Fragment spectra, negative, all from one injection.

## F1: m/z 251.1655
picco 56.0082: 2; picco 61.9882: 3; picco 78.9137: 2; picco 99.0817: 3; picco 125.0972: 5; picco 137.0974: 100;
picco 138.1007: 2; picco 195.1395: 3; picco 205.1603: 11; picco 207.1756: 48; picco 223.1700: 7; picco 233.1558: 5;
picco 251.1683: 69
Not annotated. Energy setting: 27.5.

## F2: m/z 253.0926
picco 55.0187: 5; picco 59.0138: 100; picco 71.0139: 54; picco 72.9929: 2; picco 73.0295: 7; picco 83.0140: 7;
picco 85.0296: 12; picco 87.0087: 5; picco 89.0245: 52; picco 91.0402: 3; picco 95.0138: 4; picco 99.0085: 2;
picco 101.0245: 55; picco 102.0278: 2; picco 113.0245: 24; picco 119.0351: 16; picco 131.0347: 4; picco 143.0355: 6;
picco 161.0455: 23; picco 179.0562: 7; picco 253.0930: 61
Ion formula C9H17O8-; adduct and structure open. Class: Glycerolipids. (p = 1.00). Energy setting: 27.5.

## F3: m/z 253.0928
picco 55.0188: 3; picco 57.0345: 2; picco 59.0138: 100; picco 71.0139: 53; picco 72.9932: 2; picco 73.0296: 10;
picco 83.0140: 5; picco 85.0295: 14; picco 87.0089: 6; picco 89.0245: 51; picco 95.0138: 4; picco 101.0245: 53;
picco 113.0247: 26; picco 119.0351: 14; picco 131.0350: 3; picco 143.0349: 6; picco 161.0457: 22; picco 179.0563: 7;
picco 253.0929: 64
Ion formula C9H17O8-; adduct and structure open. Class: Glycerolipids. (p = 1.00). Energy setting: 27.5.

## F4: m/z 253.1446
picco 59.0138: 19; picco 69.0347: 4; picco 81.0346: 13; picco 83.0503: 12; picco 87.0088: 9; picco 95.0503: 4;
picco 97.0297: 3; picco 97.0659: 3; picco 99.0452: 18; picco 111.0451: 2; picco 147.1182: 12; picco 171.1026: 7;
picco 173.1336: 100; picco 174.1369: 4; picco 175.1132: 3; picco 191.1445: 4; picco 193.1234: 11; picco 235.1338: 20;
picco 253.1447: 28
Peaks explained: 235.1338 C14H19O3-, 173.1336 C13H17-, 99.0452 C5H7O2-, 59.0138 C2H3O2-. Ion formula C14H21O4-; adduct and structure open. (p = 1.00). Energy setting: 27.5.

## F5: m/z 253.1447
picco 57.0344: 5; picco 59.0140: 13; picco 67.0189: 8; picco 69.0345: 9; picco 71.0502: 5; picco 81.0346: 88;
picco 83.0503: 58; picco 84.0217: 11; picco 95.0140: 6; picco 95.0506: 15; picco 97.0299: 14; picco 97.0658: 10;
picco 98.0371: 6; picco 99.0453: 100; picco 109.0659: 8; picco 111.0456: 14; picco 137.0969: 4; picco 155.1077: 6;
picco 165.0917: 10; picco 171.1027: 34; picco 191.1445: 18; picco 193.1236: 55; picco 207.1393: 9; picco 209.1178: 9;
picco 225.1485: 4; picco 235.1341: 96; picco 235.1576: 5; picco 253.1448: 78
Assigned ions: 235.1341 C14H19O3-, 99.0453 C5H7O2-, 83.0503 C5H7O-, 81.0346 C5H5O-. Ion formula C14H21O4-; adduct and structure open. (p = 1.00). Energy setting: 27.5.

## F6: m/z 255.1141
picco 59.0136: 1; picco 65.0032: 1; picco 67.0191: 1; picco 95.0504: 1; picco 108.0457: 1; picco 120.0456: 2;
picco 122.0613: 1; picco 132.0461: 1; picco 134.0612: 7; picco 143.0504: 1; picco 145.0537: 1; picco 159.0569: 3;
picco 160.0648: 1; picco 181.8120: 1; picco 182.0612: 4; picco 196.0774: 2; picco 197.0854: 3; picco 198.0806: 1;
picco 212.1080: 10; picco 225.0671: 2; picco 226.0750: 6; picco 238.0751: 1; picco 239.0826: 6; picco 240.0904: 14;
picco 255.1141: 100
Ion C15H15N2O2-, likely [M-H]- of C15H16N2O2; structure open. (p = 0.98). Energy setting: 27.5.

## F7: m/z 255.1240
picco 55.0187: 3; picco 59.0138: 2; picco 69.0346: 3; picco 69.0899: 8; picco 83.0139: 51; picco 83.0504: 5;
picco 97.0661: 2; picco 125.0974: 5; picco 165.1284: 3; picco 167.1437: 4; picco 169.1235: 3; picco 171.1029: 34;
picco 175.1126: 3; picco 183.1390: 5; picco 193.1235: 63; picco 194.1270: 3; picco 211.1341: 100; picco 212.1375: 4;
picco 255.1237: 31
Ion formula C13H19O5-; adduct and structure open. (p = 1.00). Energy setting: 27.5.

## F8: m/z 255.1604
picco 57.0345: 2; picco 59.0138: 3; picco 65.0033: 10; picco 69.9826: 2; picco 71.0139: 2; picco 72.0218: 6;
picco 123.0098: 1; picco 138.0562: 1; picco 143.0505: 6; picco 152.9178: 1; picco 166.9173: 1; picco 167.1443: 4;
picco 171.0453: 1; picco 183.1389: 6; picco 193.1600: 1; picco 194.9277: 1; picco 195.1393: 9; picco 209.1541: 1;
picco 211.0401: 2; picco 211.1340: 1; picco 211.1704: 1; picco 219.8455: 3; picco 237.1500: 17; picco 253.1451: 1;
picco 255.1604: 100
Ion formula C14H23O4-; adduct and structure open. Class: Fatty Acyls. (p = 1.00). Energy setting: 27.5.

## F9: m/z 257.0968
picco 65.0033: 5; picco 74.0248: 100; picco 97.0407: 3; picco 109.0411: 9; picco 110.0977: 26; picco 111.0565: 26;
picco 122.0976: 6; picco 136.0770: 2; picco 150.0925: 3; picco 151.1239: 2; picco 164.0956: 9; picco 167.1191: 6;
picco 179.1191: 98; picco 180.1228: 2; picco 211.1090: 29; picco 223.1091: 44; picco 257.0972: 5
Fragments: 223.1091 C11H15N2O3-, 211.1090 C10H15N2O3-, 179.1191 C10H15N2O-, 74.0248 C2H4NO2-. Ion C11H17N2O3S-, likely [M-H]- of C11H18N2O3S; structure open. Class: Carboxylic acids and derivatives. (p = 0.96). Energy setting: 27.5.

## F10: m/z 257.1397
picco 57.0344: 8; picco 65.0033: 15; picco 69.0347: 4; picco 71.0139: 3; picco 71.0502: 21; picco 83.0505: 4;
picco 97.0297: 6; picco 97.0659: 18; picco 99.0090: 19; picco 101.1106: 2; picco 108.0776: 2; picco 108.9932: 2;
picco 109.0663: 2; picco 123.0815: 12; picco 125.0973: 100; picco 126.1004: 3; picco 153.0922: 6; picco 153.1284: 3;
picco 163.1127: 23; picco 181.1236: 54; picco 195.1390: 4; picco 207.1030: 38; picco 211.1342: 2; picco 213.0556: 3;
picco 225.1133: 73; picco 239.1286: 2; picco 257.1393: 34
Ion C13H21O5-, likely [M-H]- of C13H22O5; structure open. (p = 0.99). Energy setting: 27.5.
Chance of each structure for C13H22O5 [M-H]-: COC(=O)CCCCCCCC(=O)CCC(=O)O (in silico): 0.19; other: 0.81

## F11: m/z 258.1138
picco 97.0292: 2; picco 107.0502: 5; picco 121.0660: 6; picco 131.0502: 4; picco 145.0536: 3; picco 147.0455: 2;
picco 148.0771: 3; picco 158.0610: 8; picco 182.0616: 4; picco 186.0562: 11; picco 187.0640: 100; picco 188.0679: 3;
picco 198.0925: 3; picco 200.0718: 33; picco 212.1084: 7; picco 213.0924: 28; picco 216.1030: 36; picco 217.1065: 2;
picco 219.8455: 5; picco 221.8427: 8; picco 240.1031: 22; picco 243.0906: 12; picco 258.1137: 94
Ion formula C15H16NO3-; adduct and structure open. (p = 1.00). Energy setting: 27.5.

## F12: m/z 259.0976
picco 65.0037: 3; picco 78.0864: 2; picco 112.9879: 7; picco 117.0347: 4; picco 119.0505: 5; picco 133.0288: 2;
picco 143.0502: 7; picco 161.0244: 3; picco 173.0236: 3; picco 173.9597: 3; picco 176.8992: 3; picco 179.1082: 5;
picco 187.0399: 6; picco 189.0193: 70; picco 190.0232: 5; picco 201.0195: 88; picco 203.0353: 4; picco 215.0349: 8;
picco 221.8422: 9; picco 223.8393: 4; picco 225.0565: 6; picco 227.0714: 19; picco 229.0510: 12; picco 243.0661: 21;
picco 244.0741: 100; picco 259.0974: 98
Ion formula C15H15O4-; adduct and structure open. Class: Coumarins and derivatives. (p = 1.00). Energy setting: 27.5.

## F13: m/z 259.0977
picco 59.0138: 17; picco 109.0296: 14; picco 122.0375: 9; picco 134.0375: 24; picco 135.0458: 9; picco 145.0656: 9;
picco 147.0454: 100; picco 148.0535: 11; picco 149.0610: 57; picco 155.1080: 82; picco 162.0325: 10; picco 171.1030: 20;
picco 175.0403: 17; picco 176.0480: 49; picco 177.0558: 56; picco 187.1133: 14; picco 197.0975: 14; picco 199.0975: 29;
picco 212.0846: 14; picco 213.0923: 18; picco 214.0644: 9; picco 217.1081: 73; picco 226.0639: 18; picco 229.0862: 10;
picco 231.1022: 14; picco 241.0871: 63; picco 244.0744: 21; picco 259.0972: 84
Ion formula C15H15O4-; adduct and structure open. (p = 1.00). Energy setting: 27.5.

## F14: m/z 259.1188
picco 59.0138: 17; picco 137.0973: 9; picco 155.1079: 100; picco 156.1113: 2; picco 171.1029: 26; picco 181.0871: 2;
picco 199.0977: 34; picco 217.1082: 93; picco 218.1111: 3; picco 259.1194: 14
Assigned ions: 217.1082 C10H17O5-, 199.0977 C10H15O4-, 171.1029 C9H15O3-, 155.1079 C9H15O2-. Ion formula C12H19O6-; adduct and structure open. (p = 1.00). Energy setting: 27.5.

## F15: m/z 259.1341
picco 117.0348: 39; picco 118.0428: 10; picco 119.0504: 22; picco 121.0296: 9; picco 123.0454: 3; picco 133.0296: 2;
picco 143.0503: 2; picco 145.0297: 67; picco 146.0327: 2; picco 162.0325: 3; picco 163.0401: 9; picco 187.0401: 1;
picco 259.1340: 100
Fragment formulas: 145.0297 C9H5O2-, 117.0348 C8H5O-. Ion C16H19O3-, likely [M-H]- of C16H20O3; structure open. Class: Cinnamic acids and derivatives. (p = 0.97). Energy setting: 27.5.

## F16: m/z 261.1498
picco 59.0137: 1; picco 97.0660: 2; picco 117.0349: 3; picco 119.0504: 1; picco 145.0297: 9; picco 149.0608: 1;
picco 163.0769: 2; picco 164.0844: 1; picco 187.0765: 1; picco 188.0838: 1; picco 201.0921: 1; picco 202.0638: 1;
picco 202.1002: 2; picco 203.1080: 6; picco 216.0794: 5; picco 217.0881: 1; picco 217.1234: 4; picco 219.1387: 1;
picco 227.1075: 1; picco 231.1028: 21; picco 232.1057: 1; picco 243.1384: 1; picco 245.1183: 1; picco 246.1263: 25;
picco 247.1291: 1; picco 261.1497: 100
Ion C16H21O3-, likely [M-H]- of C16H22O3; structure open. (p = 0.98). Energy setting: 27.5.

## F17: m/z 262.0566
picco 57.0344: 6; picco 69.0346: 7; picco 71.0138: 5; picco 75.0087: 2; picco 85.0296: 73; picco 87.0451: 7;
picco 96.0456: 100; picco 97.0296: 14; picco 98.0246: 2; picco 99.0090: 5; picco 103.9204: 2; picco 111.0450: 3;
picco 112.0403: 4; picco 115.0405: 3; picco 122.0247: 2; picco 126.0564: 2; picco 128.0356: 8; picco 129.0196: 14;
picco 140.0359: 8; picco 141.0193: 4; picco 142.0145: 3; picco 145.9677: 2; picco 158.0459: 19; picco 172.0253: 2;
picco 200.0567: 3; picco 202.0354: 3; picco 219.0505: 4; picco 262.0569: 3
Ion C9H12NO8-, likely [M-H]- of C9H13NO8; structure open. (p = 0.95). Energy setting: 27.5.
Chance of each structure for C9H13NO8 [M-H]-: Ascorbalamic acid, O=C(O)C1CC(O)(C2(O)OCC(O)C2O)C(=O)N1: 0.27; O=C1NC(=O)C(C2OC(CO)C(O)C(O)C2O)O1: 0.05; other: 0.68

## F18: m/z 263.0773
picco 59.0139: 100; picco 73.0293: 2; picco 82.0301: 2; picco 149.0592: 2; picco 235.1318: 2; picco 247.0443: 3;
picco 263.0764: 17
Ion C10H15O8-, likely [M-H]- of C10H16O8; structure open. (p = 0.92). Energy setting: 27.5.

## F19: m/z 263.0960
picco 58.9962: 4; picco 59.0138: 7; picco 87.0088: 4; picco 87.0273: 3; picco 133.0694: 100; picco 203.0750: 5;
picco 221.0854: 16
Ion C11H19O5S-, likely [M-H]- of C11H20O5S; structure open. Class: Carboxylic acids and derivatives. (p = 0.91). Energy setting: 27.5.

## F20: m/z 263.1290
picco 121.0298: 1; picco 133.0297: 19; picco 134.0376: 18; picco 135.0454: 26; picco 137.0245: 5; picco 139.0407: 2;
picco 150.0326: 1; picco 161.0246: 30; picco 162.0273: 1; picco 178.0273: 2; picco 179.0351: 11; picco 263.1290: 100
Peaks explained: 179.0351 C9H7O4-, 161.0246 C9H5O3-, 139.0407 C7H7O3-, 137.0245 C7H5O3-, 135.0454 C8H7O2-, 133.0297 C8H5O2-. Ion C15H19O4-, likely [M-H]- of C15H20O4; structure open. Class: Cinnamic acids and derivatives. (p = 0.98). Energy setting: 27.5.
Chance of each structure for C15H20O4 [M-H]-: hexyl (E)-3-(3,4-dihydroxyphenyl)prop-2-enoate, CCCCCCOC(=O)C=Cc1ccc(O)c(O)c1: 0.44; 4-methylpentyl 3-(3,4-dihydroxyphenyl)prop-2-enoate, CC(C)CCCOC(=O)C=Cc1ccc(O)c(O)c1: 0.04; other: 0.52

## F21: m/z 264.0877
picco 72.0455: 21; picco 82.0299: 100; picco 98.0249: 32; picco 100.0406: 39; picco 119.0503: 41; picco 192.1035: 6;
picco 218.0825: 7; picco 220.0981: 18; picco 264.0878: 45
Assigned ions: 220.0981 C12H14NO3-, 119.0503 C8H7O-, 100.0406 C4H6NO2-, 98.0249 C4H4NO2-, 82.0299 C4H4NO-, 72.0455 C3H6NO-. Ion formula C13H14NO5-; adduct and structure open. (p = 1.00). Energy setting: 27.5.

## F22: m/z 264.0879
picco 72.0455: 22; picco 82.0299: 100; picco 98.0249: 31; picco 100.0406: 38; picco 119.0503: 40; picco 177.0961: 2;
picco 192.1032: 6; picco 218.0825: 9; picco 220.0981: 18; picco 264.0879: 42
Ion formula C13H14NO5-; adduct and structure open. (p = 1.00). Energy setting: 27.5.

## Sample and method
Study organism: Leonurus japonicus
Instrument: Q Exactive
Data set: Reference metabolome of Leonurus japonicus, several tissues, redundant spectra removed
